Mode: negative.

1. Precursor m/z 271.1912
199.171  100.0 [C12H23O2-]
200.180  4.1
Best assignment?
Ion C15H27O4-, likely [M-H]- of C15H28O4; structure open. Estimated probability 0.90. tR 1.8 min. CE 20.

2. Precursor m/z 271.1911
134.071  8.6
134.864  7.6
199.169  100.0 [C12H23O2-]
199.180  62.1
200.084  9.7
200.172  18.0
200.186  7.6
200.844  6.9
What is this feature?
Ion formula C15H27O4-; adduct and structure open. Estimated probability 0.99. tR 1.8 min. CE 20.

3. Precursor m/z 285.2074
103.039  8.9 [C4H7O3-]
199.171  100.0 [C12H23O2-]
200.173  8.3
213.182  11.5
243.815  14.6
Best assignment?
Ion C16H29O4-, likely [M-H]- of C16H30O4; structure open. Likely class: Fatty Acyls. Estimated probability 0.97. tR 2.0 min. CE 20.
Candidates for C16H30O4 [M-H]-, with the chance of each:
- 4-dodecanoyloxybutanoic acid, CCCCCCCCCCCC(=O)OCCCC(=O)O, p=0.14
- 2-dodecanoyloxybutanoic acid, CCCCCCCCCCCC(=O)OC(CC)C(=O)O, p=0.13
- none of these, p=0.73

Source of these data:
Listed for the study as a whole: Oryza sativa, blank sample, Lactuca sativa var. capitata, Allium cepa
MS platform: Waters Xevo G2 Q-Tof
Sample metadata: cultivar: Okayama saradana; growth med: soil (promix and vermiculite); tissue: leaf, stem base
Project: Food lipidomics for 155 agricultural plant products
